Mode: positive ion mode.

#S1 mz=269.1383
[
123.080 | 1000
121.065 | 660 C8H9O+
167.070 | 431 C9H11O3+
149.060 | 416 C9H9O2+
99.044 | 379 C5H7O2+
153.091 | 362 C9H13O2+
163.111 | 361 C11H15O+
205.122 | 350 C13H17O2+ (CH2O2 + H2O lost)
83.050 | 342 C5H7O+
233.117 | 240 C14H17O3+ (2 H2O lost)
]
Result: Composition C14H21O5+; not identified further. Estimated probability 1.00. Retention 3.8 min.

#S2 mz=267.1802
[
133.086 | 1000
75.045 | 872 C3H7O2+
89.060 | 765 C4H9O2+
103.076 | 489 C5H11O2+
147.101 | 261 C7H15O3+
97.065 | 207 C6H9O+
115.076 | 203 C6H11O2+
140.079 | 159
172.105 | 148
151.096 | 134 C6H15O4+
]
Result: C12H27O6+; most likely C12H26O6 as [M+H]+. No structure assigned. Estimated probability 0.95. Retention 3.7 min.

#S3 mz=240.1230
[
124.076 | 1000 C7H10NO+
240.123 | 801 C12H18NO4+ (precursor)
125.084 | 300
110.060 | 81 C6H8NO+
204.102 | 47 C12H14NO2+ (2 H2O lost)
96.081 | 40 C6H10N+
222.112 | 34
126.091 | 32
152.070 | 21
154.086 | 19
]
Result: Composition C12H18NO4+; not identified further. Estimated probability 0.99. Retention 3.9 min.

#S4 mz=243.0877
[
243.087 | 1000 C12H11N4O2+ (precursor)
172.087 | 182 C10H10N3+ (C2HNO2 lost)
216.077 | 153 C11H10N3O2+ (HCN lost)
200.082 | 55 C11H10N3O+ (HNCO lost)
199.106 | 37
179.126 | 27
198.066 | 23 C11H8N3O+ (CH3NO lost)
179.107 | 12
218.092 | 10
165.091 | 9
]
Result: [M+H]+ of C12H10N4O2: lumichrome, Cc1cc2nc3[nH]c(=O)[nH]c(=O)c3nc2cc1C, or an isomer much like it. Class: Pteridines and derivatives. Estimated probability 0.92. Retention 3.7 min.
Ranked candidates for C12H10N4O2 [M+H]+: lumichrome, Cc1cc2nc3[nH]c(=O)[nH]c(=O)c3nc2cc1C, p=45%; none of these, p=55%

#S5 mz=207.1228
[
131.070 | 1000 C6H11O3+ (C3H8O2 lost)
164.090 | 819
163.087 | 141
87.045 | 116 C4H7O2+
136.095 | 95
91.039 | 55 C3H7O3+
103.076 | 37
149.096 | 36
135.092 | 34
161.096 | 34
]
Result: C9H19O5+; most likely C9H18O5 as [M+H]+. No structure assigned. Estimated probability 0.97. Retention 3.8 min.

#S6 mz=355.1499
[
319.129 | 1000 C16H19N2O5+ (2 H2O lost)
355.150 | 539 C16H23N2O7+ (precursor)
337.139 | 429 C16H21N2O6+ (H2O lost)
289.118 | 425 C15H17N2O4+ (CH6O3 lost)
273.123 | 386 C15H17N2O3+ (CH6O4 lost)
301.118 | 370 C16H17N2O4+ (3 H2O lost)
247.108 | 364 C13H15N2O3+
245.129 | 266 C14H17N2O2+
261.123 | 175 C14H17N2O3+ (C2H6O4 lost)
233.129 | 127 C13H17N2O2+
]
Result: C16H23N2O7+; most likely C16H22N2O7 as [M+H]+. No structure assigned. Estimated probability 0.86. Retention 3.8 min.

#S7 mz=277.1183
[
277.119 | 1000 C14H17N2O4+ (precursor)
231.113 | 735 C13H15N2O2+ (CH2O2 lost)
219.102 | 498 C13H15O3+ (CH2N2O lost)
259.108 | 228 C14H15N2O3+ (H2O lost)
175.075 | 220 C11H11O2+
119.086 | 157 C9H11+
147.081 | 153 C10H11O+
150.077 | 120
173.096 | 102 C12H13O+
193.086 | 91 C11H13O3+ (C3H4N2O lost)
]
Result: Composition C14H17N2O4+; not identified further. Estimated probability 0.98. Retention 3.7 min.

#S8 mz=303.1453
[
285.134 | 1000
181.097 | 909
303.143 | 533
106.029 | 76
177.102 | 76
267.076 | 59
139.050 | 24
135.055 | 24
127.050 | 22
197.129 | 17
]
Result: No confident match or formula. Retention 3.8 min.

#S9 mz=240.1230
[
124.076 | 1000 C7H10NO+
240.123 | 896 C12H18NO4+ (precursor)
125.084 | 415
110.060 | 110 C6H8NO+
126.091 | 50 C7H12NO+
222.112 | 44
96.081 | 41 C6H10N+
204.101 | 37
103.076 | 31
152.070 | 29
]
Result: Composition C12H18NO4+; not identified further. Estimated probability 0.99. Retention 3.7 min.

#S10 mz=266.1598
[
139.075 | 1000 C8H11O2+
97.065 | 838 C6H9O+
171.101 | 766 C9H15O3+ (C2H9NO3 lost)
125.060 | 488 C7H9O2+
167.070 | 458 C9H11O3+ (C2H13NO3 lost)
199.096 | 451 C10H15O4+ (CH9NO2 lost)
248.128 | 176
111.081 | 152 C7H11O+
230.117 | 127
93.070 | 78 C7H9+
]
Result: C11H24NO6+; most likely C11H20O6 as [M+NH4]+. No structure assigned. Estimated probability 0.98. Retention 3.7 min.

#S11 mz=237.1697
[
103.076 | 1000 C5H11O2+
117.091 | 270 C6H13O2+
237.170 | 147 C11H25O5+ (precursor)
161.117 | 111 C8H17O3+ (C3H8O2 lost)
179.128 | 68 C8H19O4+ (C3H6O lost)
121.086 | 64
101.060 | 53 C5H9O2+
99.081 | 26
87.081 | 25
153.055 | 23
]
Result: C11H25O5+; most likely C11H24O5 as [M+H]+. No structure assigned. Class: Organooxygen compounds. Estimated probability 0.98. Retention 3.8 min.
Ranked candidates for C11H24O5 [M+H]+: CC(O)COC(C)COC(C)COCCO, p=29%; CC(CO)OCC(C)OCC(C)OCCO (in silico), p=6%; none of these, p=65%

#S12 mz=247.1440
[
247.144 | 1000 C14H19N2O2+ (precursor)
229.134 | 801 C14H17N2O+ (H2O lost)
201.139 | 215 C13H17N2+ (CH2O2 lost)
186.115 | 42
135.081 | 23
229.097 | 22
203.154 | 20
163.075 | 18
214.110 | 17
107.086 | 15
]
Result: Composition C14H19N2O2+; not identified further. Estimated probability 1.00. Retention 3.7 min.

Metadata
Species named by the depositors: Bacillariophyta
Instrument: Q Exactive
Preparation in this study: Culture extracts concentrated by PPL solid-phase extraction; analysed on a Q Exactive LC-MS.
Extract: PPL solid-phase extraction
Title: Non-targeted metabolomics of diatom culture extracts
